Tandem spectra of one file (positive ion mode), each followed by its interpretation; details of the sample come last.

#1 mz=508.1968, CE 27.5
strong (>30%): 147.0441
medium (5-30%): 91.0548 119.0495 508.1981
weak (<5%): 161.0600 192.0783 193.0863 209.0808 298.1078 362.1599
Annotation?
The ion is C28H30NO8+. (p = 0.93).
Peak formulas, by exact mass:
  91.0548 C7H7+
  119.0495 C8H7O+
  147.0441 C9H7O2+
  298.1078 C17H16NO4+
  362.1599 C19H24NO6+
  508.1981 C28H30NO8+ (precursor)

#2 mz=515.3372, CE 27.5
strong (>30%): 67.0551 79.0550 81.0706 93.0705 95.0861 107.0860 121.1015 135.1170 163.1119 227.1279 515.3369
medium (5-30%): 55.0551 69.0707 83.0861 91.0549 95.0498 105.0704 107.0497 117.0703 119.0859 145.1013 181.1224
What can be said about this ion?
The ion is C31H47O6+. (p = 0.93).
Peak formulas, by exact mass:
  55.0551 C4H7+
  67.0551 C5H7+
  69.0707 C5H9+
  79.0550 C6H7+
  81.0706 C6H9+
  83.0861 C6H11+
  91.0549 C7H7+
  93.0705 C7H9+
  95.0498 C6H7O+
  95.0861 C7H11+
  105.0704 C8H9+
  107.0497 C7H7O+
  107.0860 C8H11+
  117.0703 C9H9+
  119.0859 C9H11+
  121.1015 C9H13+
  135.1170 C10H15+
  145.1013 C11H13+
  163.1119 C11H15O+
  181.1224 C11H17O2+
  227.1279 C12H19O4+
  515.3369 C31H47O6+ (precursor)

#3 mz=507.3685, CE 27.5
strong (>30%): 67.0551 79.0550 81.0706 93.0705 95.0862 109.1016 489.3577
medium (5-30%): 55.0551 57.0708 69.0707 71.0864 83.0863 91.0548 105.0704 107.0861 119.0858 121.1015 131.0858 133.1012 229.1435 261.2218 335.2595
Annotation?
The ion is C30H51O6+. (p = 0.99).
Peak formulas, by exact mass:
  55.0551 C4H7+
  57.0708 C4H9+
  67.0551 C5H7+
  69.0707 C5H9+
  71.0864 C5H11+
  79.0550 C6H7+
  81.0706 C6H9+
  83.0863 C6H11+
  91.0548 C7H7+
  93.0705 C7H9+
  95.0862 C7H11+
  105.0704 C8H9+
  107.0861 C8H11+
  109.1016 C8H13+
  119.0858 C9H11+
  121.1015 C9H13+
  131.0858 C10H11+
  133.1012 C10H13+
  229.1435 C12H21O4+
  261.2218 C18H29O+
  335.2595 C21H35O3+
  489.3577 C30H49O5+ (loss of H2O)

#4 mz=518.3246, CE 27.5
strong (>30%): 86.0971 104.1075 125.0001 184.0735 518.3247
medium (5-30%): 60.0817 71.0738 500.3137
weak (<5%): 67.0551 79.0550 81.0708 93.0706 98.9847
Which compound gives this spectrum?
Lipid: LPC 18:3 (C26H48NO7P, [M+H]+).
Peak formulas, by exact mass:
  60.0817 C3H10N+
  86.0971 C5H12N+
  98.9847 H4O4P+
  104.1075 C5H14NO+
  125.0001 C2H6O4P+
  184.0735 C5H15NO4P+
  500.3137 C26H47NO6P+ (loss of H2O)
  518.3247 C26H49NO7P+ (precursor)

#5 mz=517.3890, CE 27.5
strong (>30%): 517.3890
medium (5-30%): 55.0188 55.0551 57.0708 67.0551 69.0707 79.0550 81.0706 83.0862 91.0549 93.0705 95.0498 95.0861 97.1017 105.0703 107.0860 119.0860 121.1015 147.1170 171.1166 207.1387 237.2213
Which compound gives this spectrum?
The ion is C32H53O5+. (p = 0.98).
Peak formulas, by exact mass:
  55.0188 C3H3O+
  55.0551 C4H7+
  57.0708 C4H9+
  67.0551 C5H7+
  69.0707 C5H9+
  79.0550 C6H7+
  81.0706 C6H9+
  83.0862 C6H11+
  91.0549 C7H7+
  93.0705 C7H9+
  95.0498 C6H7O+
  95.0861 C7H11+
  97.1017 C7H13+
  105.0703 C8H9+
  107.0860 C8H11+
  119.0860 C9H11+
  121.1015 C9H13+
  147.1170 C11H15+
  171.1166 C13H15+
  207.1387 C13H19O2+
  237.2213 C16H29O+
  517.3890 C32H53O5+ (precursor)

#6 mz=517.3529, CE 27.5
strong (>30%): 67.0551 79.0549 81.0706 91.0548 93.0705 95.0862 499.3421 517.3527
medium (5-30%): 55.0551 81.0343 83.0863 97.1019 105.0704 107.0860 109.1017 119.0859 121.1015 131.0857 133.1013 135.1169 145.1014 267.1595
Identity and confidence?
The ion is C31H49O6+. (p = 0.98).
Peak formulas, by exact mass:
  55.0551 C4H7+
  67.0551 C5H7+
  79.0549 C6H7+
  81.0343 C5H5O+
  81.0706 C6H9+
  83.0863 C6H11+
  91.0548 C7H7+
  93.0705 C7H9+
  95.0862 C7H11+
  97.1019 C7H13+
  105.0704 C8H9+
  107.0860 C8H11+
  109.1017 C8H13+
  119.0859 C9H11+
  121.1015 C9H13+
  131.0857 C10H11+
  133.1013 C10H13+
  135.1169 C10H15+
  145.1014 C11H13+
  267.1595 C15H23O4+
  499.3421 C31H47O5+ (loss of H2O)
  517.3527 C31H49O6+ (precursor)

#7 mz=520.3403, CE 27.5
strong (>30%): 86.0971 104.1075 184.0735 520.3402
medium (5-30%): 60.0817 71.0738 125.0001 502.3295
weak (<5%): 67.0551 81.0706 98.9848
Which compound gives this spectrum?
[M+H]+ of LPC 18:2, C26H50NO7P (rule-based lipid annotation).
Peak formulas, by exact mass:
  60.0817 C3H10N+
  86.0971 C5H12N+
  98.9848 H4O4P+
  104.1075 C5H14NO+
  125.0001 C2H6O4P+
  184.0735 C5H15NO4P+
  502.3295 C26H49NO6P+ (loss of H2O)
  520.3402 C26H51NO7P+ (precursor)

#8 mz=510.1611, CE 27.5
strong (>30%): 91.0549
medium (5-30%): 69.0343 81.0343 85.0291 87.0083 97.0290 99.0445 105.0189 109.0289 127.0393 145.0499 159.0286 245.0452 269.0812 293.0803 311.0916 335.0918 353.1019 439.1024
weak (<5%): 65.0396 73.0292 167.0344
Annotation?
Ion C23H28NO12+, likely [M+NH4]+ of C23H24O12; structure open. Likely class: Organooxygen compounds. (p = 0.98).
Peak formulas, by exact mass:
  69.0343 C4H5O+
  81.0343 C5H5O+
  85.0291 C4H5O2+
  87.0083 C3H3O3+
  91.0549 C7H7+
  97.0290 C5H5O2+
  99.0445 C5H7O2+
  105.0189 C3H5O4+
  109.0289 C6H5O2+
  127.0393 C6H7O3+
  145.0499 C6H9O4+
  159.0286 C6H7O5+
  245.0452 C13H9O5+
  269.0812 C16H13O4+
  311.0916 C18H15O5+
  335.0918 C20H15O5+
  353.1019 C20H17O6+
  439.1024 C23H19O9+ (loss of H9NO3)

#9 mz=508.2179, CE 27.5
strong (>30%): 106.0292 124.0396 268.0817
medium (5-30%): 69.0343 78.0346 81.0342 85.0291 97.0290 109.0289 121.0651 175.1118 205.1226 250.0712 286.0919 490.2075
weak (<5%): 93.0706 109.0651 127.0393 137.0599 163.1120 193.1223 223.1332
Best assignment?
The ion is C25H34NO10+. (p = 0.95).
Peak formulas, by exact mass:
  69.0343 C4H5O+
  78.0346 C5H4N+
  81.0342 C5H5O+
  85.0291 C4H5O2+
  93.0706 C7H9+
  97.0290 C5H5O2+
  106.0292 C6H4NO+
  109.0289 C6H5O2+
  121.0651 C8H9O+
  124.0396 C6H6NO2+
  137.0599 C8H9O2+
  175.1118 C12H15O+
  193.1223 C12H17O2+
  205.1226 C13H17O2+
  223.1332 C13H19O3+
  250.0712 C12H12NO5+
  268.0817 C12H14NO6+
  286.0919 C12H16NO7+
  490.2075 C25H32NO9+ (loss of H2O)

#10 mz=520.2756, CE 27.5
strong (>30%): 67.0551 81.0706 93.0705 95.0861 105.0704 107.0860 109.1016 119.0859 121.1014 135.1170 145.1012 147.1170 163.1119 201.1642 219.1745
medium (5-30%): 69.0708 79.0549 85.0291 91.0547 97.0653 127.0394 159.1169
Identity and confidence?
Ion C24H42NO11+, likely [M+NH4]+ of C24H38O11; structure open. (p = 0.97).
Peak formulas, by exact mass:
  67.0551 C5H7+
  69.0708 C5H9+
  79.0549 C6H7+
  81.0706 C6H9+
  85.0291 C4H5O2+
  91.0547 C7H7+
  93.0705 C7H9+
  95.0861 C7H11+
  97.0653 C6H9O+
  105.0704 C8H9+
  107.0860 C8H11+
  109.1016 C8H13+
  119.0859 C9H11+
  121.1014 C9H13+
  127.0394 C6H7O3+
  135.1170 C10H15+
  145.1012 C11H13+
  147.1170 C11H15+
  159.1169 C12H15+
  163.1119 C11H15O+
  201.1642 C15H21+
  219.1745 C15H23O+

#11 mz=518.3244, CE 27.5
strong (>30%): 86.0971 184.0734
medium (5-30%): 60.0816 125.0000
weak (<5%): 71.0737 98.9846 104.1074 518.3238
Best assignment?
[M+H]+ of LPC 18:3, C26H48NO7P (rule-based lipid annotation).
Peak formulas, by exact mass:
  60.0816 C3H10N+
  86.0971 C5H12N+
  125.0000 C2H6O4P+
  184.0734 C5H15NO4P+
  518.3238 C26H49NO7P+ (precursor)

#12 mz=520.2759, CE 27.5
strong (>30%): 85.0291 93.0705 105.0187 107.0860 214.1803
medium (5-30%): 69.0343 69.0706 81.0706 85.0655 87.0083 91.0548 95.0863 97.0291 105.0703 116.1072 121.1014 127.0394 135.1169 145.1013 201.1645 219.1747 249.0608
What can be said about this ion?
The ion is C24H42NO11+. (p = 0.98).
Peak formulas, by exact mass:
  69.0343 C4H5O+
  69.0706 C5H9+
  81.0706 C6H9+
  85.0291 C4H5O2+
  85.0655 C5H9O+
  87.0083 C3H3O3+
  91.0548 C7H7+
  93.0705 C7H9+
  95.0863 C7H11+
  97.0291 C5H5O2+
  105.0187 C3H5O4+
  105.0703 C8H9+
  107.0860 C8H11+
  121.1014 C9H13+
  127.0394 C6H7O3+
  135.1169 C10H15+
  145.1013 C11H13+
  201.1645 C15H21+
  214.1803 C12H24NO2+
  219.1747 C15H23O+
  249.0608 C9H13O8+

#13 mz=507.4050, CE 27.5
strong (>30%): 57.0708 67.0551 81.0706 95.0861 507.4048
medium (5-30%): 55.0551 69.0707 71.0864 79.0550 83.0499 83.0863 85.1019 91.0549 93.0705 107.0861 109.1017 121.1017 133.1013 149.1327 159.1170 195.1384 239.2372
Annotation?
Ion formula probably C31H55O5+.
Peak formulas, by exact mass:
  55.0551 C4H7+
  57.0708 C4H9+
  67.0551 C5H7+
  69.0707 C5H9+
  71.0864 C5H11+
  79.0550 C6H7+
  81.0706 C6H9+
  83.0499 C5H7O+
  83.0863 C6H11+
  85.1019 C6H13+
  91.0549 C7H7+
  93.0705 C7H9+
  95.0861 C7H11+
  107.0861 C8H11+
  109.1017 C8H13+
  121.1017 C9H13+
  133.1013 C10H13+
  149.1327 C11H17+
  159.1170 C12H15+
  195.1384 C12H19O2+
  239.2372 C16H31O+
  507.4048 C31H55O5+ (precursor)

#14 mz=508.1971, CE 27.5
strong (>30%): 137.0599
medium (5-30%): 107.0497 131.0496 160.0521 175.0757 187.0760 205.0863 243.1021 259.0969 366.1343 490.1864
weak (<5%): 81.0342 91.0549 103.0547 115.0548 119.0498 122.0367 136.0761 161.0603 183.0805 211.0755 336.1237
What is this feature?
The ion is C28H30NO8+. (p = 0.95).
Peak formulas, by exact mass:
  81.0342 C5H5O+
  107.0497 C7H7O+
  115.0548 C9H7+
  131.0496 C9H7O+
  136.0761 C8H10NO+
  137.0599 C8H9O2+
  175.0757 C11H11O2+
  183.0805 C13H11O+
  187.0760 C12H11O2+
  205.0863 C12H13O3+
  243.1021 C15H15O3+
  259.0969 C15H15O4+
  336.1237 C20H18NO4+
  366.1343 C21H20NO5+
  490.1864 C28H28NO7+ (loss of H2O)

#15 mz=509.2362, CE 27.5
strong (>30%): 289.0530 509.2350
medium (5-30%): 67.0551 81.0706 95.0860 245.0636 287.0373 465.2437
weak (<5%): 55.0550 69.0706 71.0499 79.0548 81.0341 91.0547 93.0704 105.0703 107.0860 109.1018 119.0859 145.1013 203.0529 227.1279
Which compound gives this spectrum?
Ion C24H38NaO10+, likely [M+Na]+ of C24H38O10; structure open. (p = 0.97).
Peak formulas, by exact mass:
  67.0551 C5H7+
  71.0499 C4H7O+
  79.0548 C6H7+
  81.0706 C6H9+
  95.0860 C7H11+
  109.1018 C8H13+
  245.0636 C8H14NaO7+
  287.0373 C9H12NaO9+
  289.0530 C9H14NaO9+
  509.2350 C24H38NaO10+ (precursor)

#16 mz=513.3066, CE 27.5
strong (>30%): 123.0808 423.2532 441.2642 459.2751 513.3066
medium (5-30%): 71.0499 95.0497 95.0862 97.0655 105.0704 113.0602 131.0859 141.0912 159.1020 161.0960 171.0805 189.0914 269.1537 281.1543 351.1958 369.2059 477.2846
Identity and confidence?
Ion C27H45O9+, likely [M+H]+ of C27H44O9; structure open. Likely class: Steroids and steroid derivatives. (p = 0.94).
Peak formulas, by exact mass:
  71.0499 C4H7O+
  95.0497 C6H7O+
  95.0862 C7H11+
  97.0655 C6H9O+
  105.0704 C8H9+
  113.0602 C6H9O2+
  123.0808 C8H11O+
  131.0859 C10H11+
  141.0912 C8H13O2+
  159.1020 C8H15O3+
  161.0960 C11H13O+
  171.0805 C12H11O+
  189.0914 C12H13O2+
  269.1537 C18H21O2+
  281.1543 C19H21O2+
  423.2532 C27H35O4+ (loss of H10O5)
  441.2642 C27H37O5+ (loss of H8O4)
  459.2751 C27H39O6+ (loss of 3 H2O)
  477.2846 C27H41O7+ (loss of 2 H2O)
  513.3066 C27H45O9+ (precursor)

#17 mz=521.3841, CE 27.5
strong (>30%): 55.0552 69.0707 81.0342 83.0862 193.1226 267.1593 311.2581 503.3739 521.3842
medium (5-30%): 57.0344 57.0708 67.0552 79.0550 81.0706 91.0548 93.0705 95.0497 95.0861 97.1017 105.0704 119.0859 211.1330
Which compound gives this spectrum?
Ion C31H53O6+, likely [M+H]+ of C31H52O6; structure open. (p = 0.75).
Peak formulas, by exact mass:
  55.0552 C4H7+
  57.0344 C3H5O+
  57.0708 C4H9+
  67.0552 C5H7+
  69.0707 C5H9+
  79.0550 C6H7+
  81.0342 C5H5O+
  81.0706 C6H9+
  83.0862 C6H11+
  91.0548 C7H7+
  93.0705 C7H9+
  95.0497 C6H7O+
  95.0861 C7H11+
  97.1017 C7H13+
  105.0704 C8H9+
  119.0859 C9H11+
  193.1226 C12H17O2+
  211.1330 C12H19O3+
  267.1593 C15H23O4+
  311.2581 C19H35O3+
  503.3739 C31H51O5+ (loss of H2O)
  521.3842 C31H53O6+ (precursor)

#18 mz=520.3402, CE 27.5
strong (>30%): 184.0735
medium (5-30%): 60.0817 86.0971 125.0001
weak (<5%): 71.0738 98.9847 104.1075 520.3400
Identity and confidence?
Level 3: LPC 18:2 | C26H50NO7P | [M+H]+.
Peak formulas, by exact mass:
  60.0817 C3H10N+
  86.0971 C5H12N+
  125.0001 C2H6O4P+
  184.0735 C5H15NO4P+
  520.3400 C26H51NO7P+ (precursor)

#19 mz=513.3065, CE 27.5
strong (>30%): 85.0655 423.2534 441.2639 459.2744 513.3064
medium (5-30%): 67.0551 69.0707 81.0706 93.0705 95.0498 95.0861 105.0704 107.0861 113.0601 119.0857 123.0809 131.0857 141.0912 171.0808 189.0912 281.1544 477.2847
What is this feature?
Ion C27H45O9+, likely [M+H]+ of C27H44O9; structure open. Likely class: Steroids and steroid derivatives. (p = 0.93).
Peak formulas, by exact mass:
  67.0551 C5H7+
  69.0707 C5H9+
  81.0706 C6H9+
  85.0655 C5H9O+
  93.0705 C7H9+
  95.0498 C6H7O+
  95.0861 C7H11+
  105.0704 C8H9+
  107.0861 C8H11+
  113.0601 C6H9O2+
  119.0857 C9H11+
  123.0809 C8H11O+
  131.0857 C10H11+
  141.0912 C8H13O2+
  171.0808 C12H11O+
  189.0912 C12H13O2+
  281.1544 C19H21O2+
  423.2534 C27H35O4+ (loss of H10O5)
  441.2639 C27H37O5+ (loss of H8O4)
  459.2744 C27H39O6+ (loss of 3 H2O)
  477.2847 C27H41O7+ (loss of 2 H2O)
  513.3064 C27H45O9+ (precursor)

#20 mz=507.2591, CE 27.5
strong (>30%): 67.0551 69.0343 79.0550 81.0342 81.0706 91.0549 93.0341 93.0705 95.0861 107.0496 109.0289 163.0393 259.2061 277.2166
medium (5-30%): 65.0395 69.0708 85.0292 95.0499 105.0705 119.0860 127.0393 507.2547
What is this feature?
Ion formula probably C27H39O9+. (p = 0.76).
Peak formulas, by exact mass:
  65.0395 C5H5+
  67.0551 C5H7+
  69.0343 C4H5O+
  69.0708 C5H9+
  79.0550 C6H7+
  81.0342 C5H5O+
  81.0706 C6H9+
  85.0292 C4H5O2+
  91.0549 C7H7+
  93.0341 C6H5O+
  93.0705 C7H9+
  95.0499 C6H7O+
  95.0861 C7H11+
  105.0705 C8H9+
  107.0496 C7H7O+
  109.0289 C6H5O2+
  119.0860 C9H11+
  127.0393 C6H7O3+
  163.0393 C9H7O3+
  259.2061 C18H27O+
  277.2166 C18H29O2+
  507.2547 C27H39O9+ (precursor)

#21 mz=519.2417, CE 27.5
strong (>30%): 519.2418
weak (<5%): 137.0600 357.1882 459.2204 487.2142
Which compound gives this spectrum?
Ion C22H40NaO12+, likely [M+Na]+ of C22H40O12; structure open. (p = 0.96).
Peak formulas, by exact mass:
  137.0600 C8H9O2+
  357.1882 C16H30NaO7+
  459.2204 C20H36NaO10+ (loss of C2H4O2)
  519.2418 C22H40NaO12+ (precursor)

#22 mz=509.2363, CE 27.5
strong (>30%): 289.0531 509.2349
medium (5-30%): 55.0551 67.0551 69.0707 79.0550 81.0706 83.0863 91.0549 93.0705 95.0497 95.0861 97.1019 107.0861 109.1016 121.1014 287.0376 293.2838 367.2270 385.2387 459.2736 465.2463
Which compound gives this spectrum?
Ion C24H38NaO10+, likely [M+Na]+ of C24H38O10; structure open. (p = 0.96).
Peak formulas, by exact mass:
  55.0551 C4H7+
  67.0551 C5H7+
  69.0707 C5H9+
  79.0550 C6H7+
  81.0706 C6H9+
  83.0863 C6H11+
  91.0549 C7H7+
  93.0705 C7H9+
  95.0497 C6H7O+
  95.0861 C7H11+
  97.1019 C7H13+
  107.0861 C8H11+
  109.1016 C8H13+
  121.1014 C9H13+
  287.0376 C9H12NaO9+
  289.0531 C9H14NaO9+
  293.2838 C20H37O+
  465.2463 C23H38NaO8+ (loss of CO2)
  509.2349 C24H38NaO10+ (precursor)

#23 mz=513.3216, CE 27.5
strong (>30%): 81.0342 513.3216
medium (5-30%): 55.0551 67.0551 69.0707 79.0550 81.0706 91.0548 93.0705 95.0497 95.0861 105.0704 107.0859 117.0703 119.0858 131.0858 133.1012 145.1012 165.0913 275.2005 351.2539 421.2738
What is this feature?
Ion formula probably C31H45O6+. (p = 0.78).
Peak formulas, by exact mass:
  55.0551 C4H7+
  67.0551 C5H7+
  69.0707 C5H9+
  79.0550 C6H7+
  81.0342 C5H5O+
  81.0706 C6H9+
  91.0548 C7H7+
  93.0705 C7H9+
  95.0497 C6H7O+
  95.0861 C7H11+
  105.0704 C8H9+
  107.0859 C8H11+
  117.0703 C9H9+
  119.0858 C9H11+
  131.0858 C10H11+
  133.1012 C10H13+
  145.1012 C11H13+
  165.0913 C10H13O2+
  275.2005 C18H27O2+
  351.2539 C21H35O4+
  421.2738 C28H37O3+ (loss of C3H8O3)
  513.3216 C31H45O6+ (precursor)

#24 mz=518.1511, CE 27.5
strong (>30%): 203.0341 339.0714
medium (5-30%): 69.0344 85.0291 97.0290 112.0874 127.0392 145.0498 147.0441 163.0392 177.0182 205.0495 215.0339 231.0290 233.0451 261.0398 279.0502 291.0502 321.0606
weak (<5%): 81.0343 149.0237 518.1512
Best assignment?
Ion C21H28NO14+, likely [M+NH4]+ of C21H24O14; structure open. (p = 0.96).
Peak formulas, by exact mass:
  69.0344 C4H5O+
  81.0343 C5H5O+
  85.0291 C4H5O2+
  97.0290 C5H5O2+
  127.0392 C6H7O3+
  145.0498 C6H9O4+
  147.0441 C9H7O2+
  149.0237 C8H5O3+
  163.0392 C9H7O3+
  177.0182 C9H5O4+
  203.0341 C11H7O4+
  205.0495 C11H9O4+
  215.0339 C12H7O4+
  231.0290 C12H7O5+
  233.0451 C12H9O5+
  261.0398 C13H9O6+
  279.0502 C13H11O7+
  291.0502 C14H11O7+
  321.0606 C15H13O8+
  339.0714 C15H15O9+
  518.1512 C21H28NO14+ (precursor)

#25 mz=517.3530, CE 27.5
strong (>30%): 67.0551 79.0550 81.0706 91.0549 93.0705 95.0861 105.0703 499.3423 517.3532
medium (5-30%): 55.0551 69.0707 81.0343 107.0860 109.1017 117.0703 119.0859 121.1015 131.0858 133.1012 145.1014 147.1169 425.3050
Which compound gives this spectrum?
The ion is C31H49O6+. (p = 0.98).
Peak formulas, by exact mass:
  55.0551 C4H7+
  67.0551 C5H7+
  69.0707 C5H9+
  79.0550 C6H7+
  81.0343 C5H5O+
  81.0706 C6H9+
  91.0549 C7H7+
  93.0705 C7H9+
  95.0861 C7H11+
  105.0703 C8H9+
  107.0860 C8H11+
  109.1017 C8H13+
  117.0703 C9H9+
  119.0859 C9H11+
  121.1015 C9H13+
  131.0858 C10H11+
  133.1012 C10H13+
  145.1014 C11H13+
  147.1169 C11H15+
  425.3050 C28H41O3+ (loss of C3H8O3)
  499.3423 C31H47O5+ (loss of H2O)
  517.3532 C31H49O6+ (precursor)

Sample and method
Study organism: Solanum nigrum
MS platform: Q Exactive
Title: Reference metabolome of Solanum nigrum, several tissues, redundant spectra removed
